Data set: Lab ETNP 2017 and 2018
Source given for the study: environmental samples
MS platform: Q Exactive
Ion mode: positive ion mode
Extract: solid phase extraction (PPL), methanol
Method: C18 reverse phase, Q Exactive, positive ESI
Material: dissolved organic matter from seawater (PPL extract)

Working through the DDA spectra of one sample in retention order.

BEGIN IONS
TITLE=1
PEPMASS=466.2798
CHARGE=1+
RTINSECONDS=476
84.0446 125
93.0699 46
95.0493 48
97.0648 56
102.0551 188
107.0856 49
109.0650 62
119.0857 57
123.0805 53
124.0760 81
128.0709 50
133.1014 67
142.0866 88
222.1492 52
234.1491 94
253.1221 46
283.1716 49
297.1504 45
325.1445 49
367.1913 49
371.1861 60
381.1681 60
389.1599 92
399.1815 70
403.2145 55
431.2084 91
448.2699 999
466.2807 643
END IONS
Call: Ion formula C25H40NO7+; adduct and structure open.
Fragment ions: 84.0446: C4H6NO+ | 93.0699: C7H9+ | 95.0493: C6H7O+ | 97.0648: C6H9O+ | 102.0551: C4H8NO2+ | 107.0856: C8H11+ | 109.0650: C7H9O+ | 119.0857: C9H11+ | 123.0805: C8H11O+ | 124.0760: C7H10NO+ | 128.0709: C6H10NO2+ | 133.1014: C10H13+ | 142.0866: C7H12NO2+ | 222.1492: C13H20NO2+ | 234.1491: C14H20NO2+ | 253.1221: C17H17O2+ | 367.1913: C23H27O4+ loss of C2H13NO3 | 371.1861: C22H27O5+ loss of C3H13NO2 | 448.2699: C25H38NO6+ loss of H2O | 466.2807: C25H40NO7+ precursor

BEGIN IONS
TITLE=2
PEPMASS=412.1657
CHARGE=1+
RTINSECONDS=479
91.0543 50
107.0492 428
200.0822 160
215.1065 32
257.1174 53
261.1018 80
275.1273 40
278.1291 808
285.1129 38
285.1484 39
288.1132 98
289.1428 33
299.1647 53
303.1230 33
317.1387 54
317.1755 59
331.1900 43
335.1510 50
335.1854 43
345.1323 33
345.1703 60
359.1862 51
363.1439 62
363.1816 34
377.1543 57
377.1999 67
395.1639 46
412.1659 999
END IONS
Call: [M+H]+ of C25H21N3O3. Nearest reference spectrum Coelenteramide, O=C(Cc1ccc(O)cc1)Nc1ncc(-c2ccc(O)cc2)nc1Cc1ccccc1; the fit is partial, so an isomer is as likely. (Benzenoids / Benzene and substituted derivatives).
Fragment ions: 91.0543: C7H7+ | 107.0492: C7H7O+ | 200.0822: C11H10N3O+ | 261.1018: C17H13N2O+ | 278.1291: C17H16N3O+ | 288.1132: C18H14N3O+ | 412.1659: C25H22N3O3+ precursor

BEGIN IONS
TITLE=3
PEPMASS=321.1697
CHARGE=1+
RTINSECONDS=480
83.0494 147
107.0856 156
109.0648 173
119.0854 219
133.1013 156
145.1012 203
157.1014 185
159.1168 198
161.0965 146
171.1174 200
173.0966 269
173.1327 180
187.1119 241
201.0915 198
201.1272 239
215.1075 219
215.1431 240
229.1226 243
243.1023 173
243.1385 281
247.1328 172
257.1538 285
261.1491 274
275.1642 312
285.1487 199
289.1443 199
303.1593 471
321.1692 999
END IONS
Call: Likely formula C18H24O5 ([M+H]+, ion C18H25O5+).
Fragment ions: 83.0494: C5H7O+ | 107.0856: C8H11+ | 109.0648: C7H9O+ | 119.0854: C9H11+ | 133.1013: C10H13+ | 145.1012: C11H13+ | 157.1014: C12H13+ | 159.1168: C12H15+ | 161.0965: C11H13O+ | 171.1174: C13H15+ | 173.0966: C12H13O+ | 173.1327: C13H17+ | 187.1119: C13H15O+ | 201.0915: C13H13O2+ | 201.1272: C14H17O+ | 215.1075: C14H15O2+ | 215.1431: C15H19O+ | 229.1226: C15H17O2+ loss of C3H8O3 | 243.1023: C15H15O3+ loss of C3H10O2 | 243.1385: C16H19O2+ loss of C2H6O3 | 247.1328: C15H19O3+ loss of C3H6O2 | 257.1538: C17H21O2+ loss of CH2O2 + H2O | 261.1491: C16H21O3+ loss of C2H4O2 | 275.1642: C17H23O3+ loss of CH2O2 | 285.1487: C18H21O3+ loss of 2 H2O | 289.1443: C17H21O4+ loss of CH4O | 303.1593: C18H23O4+ loss of H2O | 321.1692: C18H25O5+ precursor

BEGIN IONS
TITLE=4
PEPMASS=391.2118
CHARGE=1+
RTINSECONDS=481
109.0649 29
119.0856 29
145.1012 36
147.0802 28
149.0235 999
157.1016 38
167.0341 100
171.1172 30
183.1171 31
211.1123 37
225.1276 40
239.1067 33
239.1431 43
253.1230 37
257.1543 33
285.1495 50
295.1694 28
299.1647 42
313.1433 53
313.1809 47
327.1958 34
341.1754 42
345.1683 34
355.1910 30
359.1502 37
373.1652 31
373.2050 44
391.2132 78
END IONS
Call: Ion formula C22H31O6+; adduct and structure open.
Fragment ions: 149.0235: C8H5O3+ | 167.0341: C8H7O4+ | 239.1431: C17H19O+ | 285.1495: C18H21O3+ | 299.1647: C19H23O3+ loss of C3H8O3 | 313.1433: C19H21O4+ loss of C3H10O2 | 313.1809: C20H25O3+ loss of C2H6O3 | 341.1754: C21H25O4+ loss of CH6O2 | 391.2132: C22H31O6+ precursor

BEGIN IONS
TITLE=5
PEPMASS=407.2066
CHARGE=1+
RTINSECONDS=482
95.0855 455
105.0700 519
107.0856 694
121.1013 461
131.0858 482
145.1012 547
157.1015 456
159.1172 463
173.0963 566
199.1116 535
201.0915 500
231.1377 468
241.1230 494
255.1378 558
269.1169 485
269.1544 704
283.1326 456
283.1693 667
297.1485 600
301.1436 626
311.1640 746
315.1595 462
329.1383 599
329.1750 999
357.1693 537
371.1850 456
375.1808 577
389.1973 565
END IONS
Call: Likely formula C22H30O7 ([M+H]+, ion C22H31O7+). Likely class: Prenol lipids.
Fragment ions: 95.0855: C7H11+ | 105.0700: C8H9+ | 107.0856: C8H11+ | 121.1013: C9H13+ | 131.0858: C10H11+ | 145.1012: C11H13+ | 157.1015: C12H13+ | 159.1172: C12H15+ | 173.0963: C12H13O+ | 199.1116: C14H15O+ | 201.0915: C13H13O2+ | 231.1377: C15H19O2+ | 241.1230: C16H17O2+ | 255.1378: C17H19O2+ | 269.1544: C18H21O2+ | 283.1693: C19H23O2+ | 297.1485: C19H21O3+ | 301.1436: C18H21O4+ | 311.1640: C20H23O3+ loss of C2H8O4 | 315.1595: C19H23O4+ loss of C3H8O3 | 329.1383: C19H21O5+ loss of C3H10O2 | 329.1750: C20H25O4+ loss of C2H6O3 | 357.1693: C21H25O5+ loss of CH6O2 | 371.1850: C22H27O5+ loss of 2 H2O | 375.1808: C21H27O6+ loss of CH4O | 389.1973: C22H29O6+ loss of H2O

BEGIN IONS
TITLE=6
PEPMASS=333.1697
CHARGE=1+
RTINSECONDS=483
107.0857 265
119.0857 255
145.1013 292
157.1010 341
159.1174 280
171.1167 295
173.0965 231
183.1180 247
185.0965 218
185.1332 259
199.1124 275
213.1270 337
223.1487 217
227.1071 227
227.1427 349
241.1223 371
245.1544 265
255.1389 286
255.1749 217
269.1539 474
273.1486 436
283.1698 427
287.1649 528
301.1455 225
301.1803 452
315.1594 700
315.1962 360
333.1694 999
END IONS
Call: Ion formula C19H25O5+; adduct and structure open.
Fragment ions: 107.0857: C8H11+ | 119.0857: C9H11+ | 145.1013: C11H13+ | 157.1010: C12H13+ | 159.1174: C12H15+ | 171.1167: C13H15+ | 173.0965: C12H13O+ | 185.0965: C13H13O+ | 185.1332: C14H17+ | 199.1124: C14H15O+ | 213.1270: C15H17O+ | 223.1487: C17H19+ | 227.1071: C15H15O2+ | 227.1427: C16H19O+ | 241.1223: C16H17O2+ loss of C3H8O3 | 245.1544: C16H21O2+ loss of C3H4O3 | 255.1389: C17H19O2+ loss of C2H6O3 | 255.1749: C18H23O+ loss of CH2O4 | 269.1539: C18H21O2+ loss of CH2O2 + H2O | 273.1486: C17H21O3+ loss of C2H4O2 | 287.1649: C18H23O3+ loss of CH2O2 | 315.1594: C19H23O4+ loss of H2O | 333.1694: C19H25O5+ precursor

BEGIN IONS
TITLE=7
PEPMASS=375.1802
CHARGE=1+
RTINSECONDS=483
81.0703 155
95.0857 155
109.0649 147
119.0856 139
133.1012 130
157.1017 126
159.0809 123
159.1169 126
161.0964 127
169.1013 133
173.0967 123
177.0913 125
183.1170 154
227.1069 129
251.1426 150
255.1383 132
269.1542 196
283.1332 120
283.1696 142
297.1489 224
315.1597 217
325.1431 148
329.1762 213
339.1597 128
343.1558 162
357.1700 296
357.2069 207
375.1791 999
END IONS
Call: Ion formula C21H27O6+; adduct and structure open.
Fragment ions: 81.0703: C6H9+ | 95.0857: C7H11+ | 109.0649: C7H9O+ | 119.0856: C9H11+ | 133.1012: C10H13+ | 157.1017: C12H13+ | 159.0809: C11H11O+ | 159.1169: C12H15+ | 161.0964: C11H13O+ | 169.1013: C13H13+ | 173.0967: C12H13O+ | 177.0913: C11H13O2+ | 183.1170: C14H15+ | 227.1069: C15H15O2+ | 251.1426: C18H19O+ | 255.1383: C17H19O2+ | 269.1542: C18H21O2+ | 283.1332: C18H19O3+ loss of C3H8O3 | 283.1696: C19H23O2+ loss of C2H4O4 | 297.1489: C19H21O3+ loss of C2H6O3 | 315.1597: C19H23O4+ loss of C2H4O2 | 325.1431: C20H21O4+ loss of CH6O2 | 339.1597: C21H23O4+ loss of 2 H2O | 357.1700: C21H25O5+ loss of H2O | 375.1791: C21H27O6+ precursor

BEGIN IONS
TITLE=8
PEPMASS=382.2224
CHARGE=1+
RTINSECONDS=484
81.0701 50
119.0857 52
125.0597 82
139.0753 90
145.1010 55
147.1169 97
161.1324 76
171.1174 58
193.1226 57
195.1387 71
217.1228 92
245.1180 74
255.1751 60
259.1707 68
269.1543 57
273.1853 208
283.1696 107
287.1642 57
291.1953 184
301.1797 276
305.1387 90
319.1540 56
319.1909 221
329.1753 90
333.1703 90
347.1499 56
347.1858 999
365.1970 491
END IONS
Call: Likely formula C20H28O6 ([M+NH4]+, ion C20H32NO6+).
Fragment ions: 81.0701: C6H9+ | 119.0857: C9H11+ | 125.0597: C7H9O2+ | 139.0753: C8H11O2+ | 145.1010: C11H13+ | 147.1169: C11H15+ | 161.1324: C12H17+ | 171.1174: C13H15+ | 193.1226: C12H17O2+ | 195.1387: C12H19O2+ | 217.1228: C14H17O2+ | 255.1751: C18H23O+ | 269.1543: C18H21O2+ | 273.1853: C18H25O2+ | 283.1696: C19H23O2+ loss of CH9NO4 | 287.1642: C18H23O3+ loss of C2H9NO3 | 291.1953: C18H27O3+ loss of C2H5NO3 | 301.1797: C19H25O3+ loss of CH7NO3 | 305.1387: C17H21O5+ loss of C3H11NO | 319.1540: C18H23O5+ loss of C2H9NO | 319.1909: C19H27O4+ loss of CH5NO2 | 329.1753: C20H25O4+ loss of 2 H2O + NH3 | 333.1703: C19H25O5+ loss of CH7NO | 347.1858: C20H27O5+ loss of H2O + NH3 | 365.1970: C20H29O6+ loss of NH3

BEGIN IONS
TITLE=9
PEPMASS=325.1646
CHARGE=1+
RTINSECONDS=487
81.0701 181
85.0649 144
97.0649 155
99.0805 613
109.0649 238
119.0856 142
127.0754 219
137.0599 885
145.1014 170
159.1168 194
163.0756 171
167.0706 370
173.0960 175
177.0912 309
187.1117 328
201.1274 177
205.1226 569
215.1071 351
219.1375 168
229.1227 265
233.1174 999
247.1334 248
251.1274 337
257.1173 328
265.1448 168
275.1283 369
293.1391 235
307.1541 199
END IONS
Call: Likely formula C17H24O6 ([M+H]+, ion C17H25O6+).
Fragment ions: 81.0701: C6H9+ | 85.0649: C5H9O+ | 97.0649: C6H9O+ | 99.0805: C6H11O+ | 109.0649: C7H9O+ | 119.0856: C9H11+ | 127.0754: C7H11O2+ | 137.0599: C8H9O2+ | 145.1014: C11H13+ | 159.1168: C12H15+ | 163.0756: C10H11O2+ | 167.0706: C9H11O3+ | 173.0960: C12H13O+ | 177.0912: C11H13O2+ | 187.1117: C13H15O+ | 201.1274: C14H17O+ | 205.1226: C13H17O2+ | 215.1071: C14H15O2+ | 219.1375: C14H19O2+ | 229.1227: C15H17O2+ loss of C2H8O4 | 233.1174: C14H17O3+ loss of C3H8O3 | 247.1334: C15H19O3+ loss of C2H6O3 | 251.1274: C14H19O4+ loss of C3H6O2 | 257.1173: C16H17O3+ loss of CH8O3 | 275.1283: C16H19O4+ loss of CH6O2 | 293.1391: C16H21O5+ loss of CH4O | 307.1541: C17H23O5+ loss of H2O

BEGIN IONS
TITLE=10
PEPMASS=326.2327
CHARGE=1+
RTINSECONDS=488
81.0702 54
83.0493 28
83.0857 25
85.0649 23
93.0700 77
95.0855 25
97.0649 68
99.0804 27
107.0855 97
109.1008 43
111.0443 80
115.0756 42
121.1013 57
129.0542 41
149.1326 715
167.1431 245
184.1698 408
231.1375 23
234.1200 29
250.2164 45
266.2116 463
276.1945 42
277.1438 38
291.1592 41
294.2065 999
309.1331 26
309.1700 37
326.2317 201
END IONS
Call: Ion formula C18H32NO4+; adduct and structure open.
Fragment ions: 81.0702: C6H9+ | 93.0700: C7H9+ | 97.0649: C6H9O+ | 107.0855: C8H11+ | 109.1008: C8H13+ | 111.0443: C6H7O2+ | 115.0756: C6H11O2+ | 121.1013: C9H13+ | 129.0542: C6H9O3+ | 149.1326: C11H17+ | 167.1431: C11H19O+ | 184.1698: C11H22NO+ | 250.2164: C16H28NO+ loss of C2H4O3 | 266.2116: C16H28NO2+ loss of C2H4O2 | 294.2065: C17H28NO3+ loss of CH4O | 326.2317: C18H32NO4+ precursor

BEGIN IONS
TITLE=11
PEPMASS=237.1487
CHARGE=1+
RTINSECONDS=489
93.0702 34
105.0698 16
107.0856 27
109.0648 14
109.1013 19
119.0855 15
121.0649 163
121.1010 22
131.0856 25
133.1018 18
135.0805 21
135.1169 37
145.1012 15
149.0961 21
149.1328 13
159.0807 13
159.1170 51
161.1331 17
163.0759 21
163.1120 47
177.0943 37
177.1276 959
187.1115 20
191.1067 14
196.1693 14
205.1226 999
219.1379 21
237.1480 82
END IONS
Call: Ion formula C14H21O3+; adduct and structure open.
Fragment ions: 121.0649: C8H9O+ | 159.1170: C12H15+ loss of C2H6O3 | 163.1120: C11H15O+ loss of C3H6O2 | 177.1276: C12H17O+ loss of C2H4O2 | 205.1226: C13H17O2+ loss of CH4O | 237.1480: C14H21O3+ precursor

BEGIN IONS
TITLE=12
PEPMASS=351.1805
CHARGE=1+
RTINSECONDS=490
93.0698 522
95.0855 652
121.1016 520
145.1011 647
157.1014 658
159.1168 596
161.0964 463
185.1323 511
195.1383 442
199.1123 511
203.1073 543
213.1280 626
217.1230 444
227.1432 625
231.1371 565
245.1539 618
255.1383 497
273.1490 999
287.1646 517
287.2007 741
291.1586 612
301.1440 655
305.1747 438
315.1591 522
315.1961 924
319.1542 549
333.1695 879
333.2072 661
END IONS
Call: Ion formula C19H27O6+; adduct and structure open.
Fragment ions: 93.0698: C7H9+ | 95.0855: C7H11+ | 121.1016: C9H13+ | 145.1011: C11H13+ | 157.1014: C12H13+ | 159.1168: C12H15+ | 161.0964: C11H13O+ | 185.1323: C14H17+ | 195.1383: C12H19O2+ | 199.1123: C14H15O+ | 203.1073: C13H15O2+ | 213.1280: C15H17O+ | 217.1230: C14H17O2+ | 227.1432: C16H19O+ | 231.1371: C15H19O2+ | 245.1539: C16H21O2+ | 255.1383: C17H19O2+ loss of C2H8O4 | 273.1490: C17H21O3+ loss of C2H6O3 | 287.1646: C18H23O3+ loss of CH2O2 + H2O | 291.1586: C17H23O4+ loss of C2H4O2 | 301.1440: C18H21O4+ loss of CH6O2 | 305.1747: C18H25O4+ loss of CH2O2 | 315.1591: C19H23O4+ loss of 2 H2O | 319.1542: C18H23O5+ loss of CH4O | 333.1695: C19H25O5+ loss of H2O

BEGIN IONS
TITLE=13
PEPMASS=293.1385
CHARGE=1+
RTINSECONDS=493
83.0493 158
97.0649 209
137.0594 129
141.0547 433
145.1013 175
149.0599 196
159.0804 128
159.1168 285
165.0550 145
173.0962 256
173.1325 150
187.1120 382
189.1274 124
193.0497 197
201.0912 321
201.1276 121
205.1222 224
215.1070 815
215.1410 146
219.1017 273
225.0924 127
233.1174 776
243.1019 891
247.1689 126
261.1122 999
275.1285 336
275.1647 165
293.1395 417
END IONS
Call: Ion formula C16H21O5+; adduct and structure open.
Fragment ions: 83.0493: C5H7O+ | 97.0649: C6H9O+ | 137.0594: C8H9O2+ | 141.0547: C7H9O3+ | 145.1013: C11H13+ | 149.0599: C9H9O2+ | 159.0804: C11H11O+ | 159.1168: C12H15+ | 165.0550: C9H9O3+ | 173.0962: C12H13O+ | 173.1325: C13H17+ | 187.1120: C13H15O+ | 189.1274: C13H17O+ | 193.0497: C10H9O4+ | 201.0912: C13H13O2+ loss of C3H8O3 | 201.1276: C14H17O+ loss of C2H4O4 | 205.1222: C13H17O2+ loss of C3H4O3 | 215.1070: C14H15O2+ loss of C2H6O3 | 219.1017: C13H15O3+ loss of C3H6O2 | 233.1174: C14H17O3+ loss of C2H4O2 | 243.1019: C15H15O3+ loss of CH6O2 | 261.1122: C15H17O4+ loss of CH4O | 275.1285: C16H19O4+ loss of H2O | 293.1395: C16H21O5+ precursor

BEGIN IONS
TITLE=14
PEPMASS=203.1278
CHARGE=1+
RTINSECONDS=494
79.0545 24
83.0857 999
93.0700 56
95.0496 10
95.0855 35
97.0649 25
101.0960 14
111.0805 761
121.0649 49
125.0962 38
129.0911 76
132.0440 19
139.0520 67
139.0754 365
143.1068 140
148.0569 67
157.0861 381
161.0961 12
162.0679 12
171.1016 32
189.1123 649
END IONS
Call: Likely formula C10H18O4 ([M+H]+, ion C10H19O4+). Likely class: Fatty Acyls.
Structure candidates for C10H18O4 [M+H]+, most likely first: 0.18 8-ethoxy-8-oxooctanoic acid, CCOC(=O)CCCCCCC(=O)O | 0.13 Dimethyl suberate, COC(=O)CCCCCCC(=O)OC | 0.09 Sebacic acid, O=C(O)CCCCCCCCC(=O)O | 0.08 COC(=O)CCCCCCCC(=O)O | 0.52 not listed
Fragment ions: 83.0857: C6H11+ | 93.0700: C7H9+ | 111.0805: C7H11O+ loss of C3H8O3 | 121.0649: C8H9O+ loss of C2H10O3 | 129.0911: C7H13O2+ loss of C3H6O2 | 139.0754: C8H11O2+ loss of C2H8O2 | 143.1068: C8H15O2+ loss of C2H4O2 | 157.0861: C8H13O3+ loss of C2H6O | 189.1123: C9H17O4+ loss of CH2

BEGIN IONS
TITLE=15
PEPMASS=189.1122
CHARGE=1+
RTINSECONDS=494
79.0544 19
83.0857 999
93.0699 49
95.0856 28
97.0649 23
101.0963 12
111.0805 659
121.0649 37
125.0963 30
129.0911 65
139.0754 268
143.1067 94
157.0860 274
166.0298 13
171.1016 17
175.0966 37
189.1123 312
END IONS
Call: Ion formula C9H17O4+; adduct and structure open.
Fragment ions: 83.0857: C6H11+ | 93.0699: C7H9+ loss of C2H8O4 | 111.0805: C7H11O+ loss of C2H6O3 | 129.0911: C7H13O2+ loss of C2H4O2 | 139.0754: C8H11O2+ loss of CH6O2 | 143.1067: C8H15O2+ loss of CH2O2 | 157.0860: C8H13O3+ loss of CH4O | 189.1123: C9H17O4+ precursor

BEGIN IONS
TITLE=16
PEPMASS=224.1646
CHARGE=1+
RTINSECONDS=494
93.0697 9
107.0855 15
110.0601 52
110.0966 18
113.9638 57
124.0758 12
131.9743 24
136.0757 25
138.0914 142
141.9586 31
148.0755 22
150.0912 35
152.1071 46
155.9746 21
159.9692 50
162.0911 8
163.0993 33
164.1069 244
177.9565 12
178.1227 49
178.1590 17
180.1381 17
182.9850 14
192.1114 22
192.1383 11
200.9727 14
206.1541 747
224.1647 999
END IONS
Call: Likely formula C13H21NO2 ([M+H]+, ion C13H22NO2+).
Fragment ions: 110.0601: C6H8NO+ | 138.0914: C8H12NO+ loss of C5H10O | 150.0912: C9H12NO+ loss of C4H10O | 152.1071: C9H14NO+ loss of C4H8O | 164.1069: C10H14NO+ loss of C3H8O | 178.1227: C11H16NO+ loss of C2H6O | 206.1541: C13H20NO+ loss of H2O | 224.1647: C13H22NO2+ precursor

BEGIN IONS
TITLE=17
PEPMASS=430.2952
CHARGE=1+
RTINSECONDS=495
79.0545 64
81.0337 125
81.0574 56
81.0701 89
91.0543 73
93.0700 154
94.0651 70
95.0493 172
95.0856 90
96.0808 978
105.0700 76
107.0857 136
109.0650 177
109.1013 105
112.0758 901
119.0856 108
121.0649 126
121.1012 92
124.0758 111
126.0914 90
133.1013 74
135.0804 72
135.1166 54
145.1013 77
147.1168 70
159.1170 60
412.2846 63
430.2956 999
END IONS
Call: Ion formula C26H40NO4+; adduct and structure open.
Fragment ions: 79.0545: C6H7+ | 81.0337: C5H5O+ | 81.0701: C6H9+ | 91.0543: C7H7+ | 93.0700: C7H9+ | 94.0651: C6H8N+ | 95.0493: C6H7O+ | 95.0856: C7H11+ | 96.0808: C6H10N+ | 105.0700: C8H9+ | 107.0857: C8H11+ | 109.0650: C7H9O+ | 109.1013: C8H13+ | 112.0758: C6H10NO+ | 119.0856: C9H11+ | 121.0649: C8H9O+ | 121.1012: C9H13+ | 124.0758: C7H10NO+ | 126.0914: C7H12NO+ | 133.1013: C10H13+ | 135.0804: C9H11O+ | 135.1166: C10H15+ | 145.1013: C11H13+ | 147.1168: C11H15+ | 159.1170: C12H15+ | 412.2846: C26H38NO3+ loss of H2O | 430.2956: C26H40NO4+ precursor

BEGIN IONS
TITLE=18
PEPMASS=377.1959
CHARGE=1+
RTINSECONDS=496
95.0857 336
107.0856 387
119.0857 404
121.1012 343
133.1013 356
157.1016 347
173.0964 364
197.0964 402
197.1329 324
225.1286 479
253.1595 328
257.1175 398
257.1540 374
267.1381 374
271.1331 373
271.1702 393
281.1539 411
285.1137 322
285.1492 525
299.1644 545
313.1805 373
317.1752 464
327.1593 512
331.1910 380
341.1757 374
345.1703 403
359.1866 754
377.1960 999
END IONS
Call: Likely formula C21H28O6 ([M+H]+, ion C21H29O6+).
Fragment ions: 95.0857: C7H11+ | 107.0856: C8H11+ | 119.0857: C9H11+ | 121.1012: C9H13+ | 133.1013: C10H13+ | 157.1016: C12H13+ | 173.0964: C12H13O+ | 197.0964: C14H13O+ | 197.1329: C15H17+ | 253.1595: C18H21O+ | 257.1175: C16H17O3+ | 257.1540: C17H21O2+ | 267.1381: C18H19O2+ | 271.1331: C17H19O3+ | 271.1702: C18H23O2+ | 281.1539: C19H21O2+ loss of C2H8O4 | 285.1492: C18H21O3+ loss of C3H8O3 | 299.1644: C19H23O3+ loss of C2H6O3 | 313.1805: C20H25O3+ loss of CH2O2 + H2O | 317.1752: C19H25O4+ loss of C2H4O2 | 327.1593: C20H23O4+ loss of CH6O2 | 331.1910: C20H27O4+ loss of CH2O2 | 341.1757: C21H25O4+ loss of 2 H2O | 345.1703: C20H25O5+ loss of CH4O | 359.1866: C21H27O5+ loss of H2O | 377.1960: C21H29O6+ precursor

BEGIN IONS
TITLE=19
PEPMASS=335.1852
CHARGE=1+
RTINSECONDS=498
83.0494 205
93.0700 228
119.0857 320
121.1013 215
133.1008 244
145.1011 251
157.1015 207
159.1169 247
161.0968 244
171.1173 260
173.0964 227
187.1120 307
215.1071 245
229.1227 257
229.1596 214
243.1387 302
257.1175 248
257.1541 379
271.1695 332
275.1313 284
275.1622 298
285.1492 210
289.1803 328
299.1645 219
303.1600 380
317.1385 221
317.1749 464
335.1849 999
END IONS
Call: Ion formula C19H27O5+; adduct and structure open.
Fragment ions: 83.0494: C5H7O+ | 93.0700: C7H9+ | 119.0857: C9H11+ | 121.1013: C9H13+ | 133.1008: C10H13+ | 145.1011: C11H13+ | 157.1015: C12H13+ | 159.1169: C12H15+ | 161.0968: C11H13O+ | 171.1173: C13H15+ | 173.0964: C12H13O+ | 187.1120: C13H15O+ | 215.1071: C14H15O2+ | 229.1227: C15H17O2+ | 229.1596: C16H21O+ | 243.1387: C16H19O2+ loss of C3H8O3 | 257.1175: C16H17O3+ loss of C3H10O2 | 257.1541: C17H21O2+ loss of C2H6O3 | 271.1695: C18H23O2+ loss of CH2O2 + H2O | 285.1492: C18H21O3+ loss of CH6O2 | 289.1803: C18H25O3+ loss of CH2O2 | 299.1645: C19H23O3+ loss of 2 H2O | 303.1600: C18H23O4+ loss of CH4O | 317.1749: C19H25O4+ loss of H2O | 335.1849: C19H27O5+ precursor

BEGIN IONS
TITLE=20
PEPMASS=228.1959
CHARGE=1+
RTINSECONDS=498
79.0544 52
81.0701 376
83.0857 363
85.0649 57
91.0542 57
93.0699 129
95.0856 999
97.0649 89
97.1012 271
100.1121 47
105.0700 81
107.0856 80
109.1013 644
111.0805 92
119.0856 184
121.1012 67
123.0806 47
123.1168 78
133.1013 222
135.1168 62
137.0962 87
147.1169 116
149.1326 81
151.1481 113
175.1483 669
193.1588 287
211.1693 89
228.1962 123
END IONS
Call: Ion formula C13H26NO2+; adduct and structure open. Likely class: Fatty Acyls.
Fragment ions: 79.0544: C6H7+ | 81.0701: C6H9+ | 83.0857: C6H11+ | 85.0649: C5H9O+ | 91.0542: C7H7+ | 93.0699: C7H9+ | 95.0856: C7H11+ | 97.0649: C6H9O+ | 97.1012: C7H13+ | 100.1121: C6H14N+ | 105.0700: C8H9+ | 107.0856: C8H11+ | 109.1013: C8H13+ | 111.0805: C7H11O+ | 119.0856: C9H11+ | 121.1012: C9H13+ | 123.0806: C8H11O+ | 123.1168: C9H15+ | 133.1013: C10H13+ loss of C3H13NO2 | 135.1168: C10H15+ loss of C3H11NO2 | 147.1169: C11H15+ loss of C2H11NO2 | 149.1326: C11H17+ loss of C2H9NO2 | 151.1481: C11H19+ loss of C2H7NO2 | 175.1483: C13H19+ loss of 2 H2O + NH3 | 193.1588: C13H21O+ loss of H2O + NH3 | 211.1693: C13H23O2+ loss of NH3 | 228.1962: C13H26NO2+ precursor

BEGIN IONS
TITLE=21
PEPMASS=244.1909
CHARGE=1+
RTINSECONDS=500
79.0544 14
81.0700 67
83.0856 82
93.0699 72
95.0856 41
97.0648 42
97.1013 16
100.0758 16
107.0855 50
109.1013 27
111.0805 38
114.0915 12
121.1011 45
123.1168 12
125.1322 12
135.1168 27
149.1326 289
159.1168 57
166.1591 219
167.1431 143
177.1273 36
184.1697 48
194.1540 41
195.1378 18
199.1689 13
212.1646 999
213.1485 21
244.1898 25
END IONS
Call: Likely formula C13H25NO3 ([M+H]+, ion C13H26NO3+). Likely class: Fatty Acyls.
Fragment ions: 81.0700: C6H9+ | 83.0856: C6H11+ | 93.0699: C7H9+ | 95.0856: C7H11+ | 97.0648: C6H9O+ | 107.0855: C8H11+ | 121.1011: C9H13+ | 149.1326: C11H17+ loss of C2H9NO3 | 159.1168: C12H15+ loss of CH11NO3 | 166.1591: C11H20N+ loss of C2H6O3 | 167.1431: C11H19O+ loss of C2H7NO2 | 184.1697: C11H22NO+ loss of C2H4O2 | 194.1540: C12H20NO+ loss of CH6O2 | 212.1646: C12H22NO2+ loss of CH4O | 244.1898: C13H26NO3+ precursor

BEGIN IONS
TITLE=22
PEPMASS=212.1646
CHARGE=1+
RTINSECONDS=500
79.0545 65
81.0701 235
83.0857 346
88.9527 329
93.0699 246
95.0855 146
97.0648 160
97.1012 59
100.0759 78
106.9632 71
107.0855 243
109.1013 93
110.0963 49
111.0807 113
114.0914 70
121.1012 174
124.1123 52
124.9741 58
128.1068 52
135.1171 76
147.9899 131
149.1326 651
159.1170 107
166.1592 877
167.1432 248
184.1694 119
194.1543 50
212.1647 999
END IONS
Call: Ion formula C12H22NO2+; adduct and structure open.
Fragment ions: 79.0545: C6H7+ | 81.0701: C6H9+ | 83.0857: C6H11+ | 93.0699: C7H9+ | 95.0855: C7H11+ | 97.0648: C6H9O+ | 97.1012: C7H13+ | 100.0759: C5H10NO+ | 107.0855: C8H11+ | 109.1013: C8H13+ | 110.0963: C7H12N+ | 111.0807: C7H11O+ | 114.0914: C6H12NO+ loss of C6H10O | 121.1012: C9H13+ loss of C3H9NO2 | 124.1123: C8H14N+ loss of C4H8O2 | 128.1068: C7H14NO+ loss of C5H8O | 135.1171: C10H15+ loss of C2H7NO2 | 149.1326: C11H17+ loss of CH5NO2 | 159.1170: C12H15+ loss of 2 H2O + NH3 | 166.1592: C11H20N+ loss of CH2O2 | 167.1432: C11H19O+ loss of CH3NO | 184.1694: C11H22NO+ loss of CO | 194.1543: C12H20NO+ loss of H2O | 212.1647: C12H22NO2+ precursor
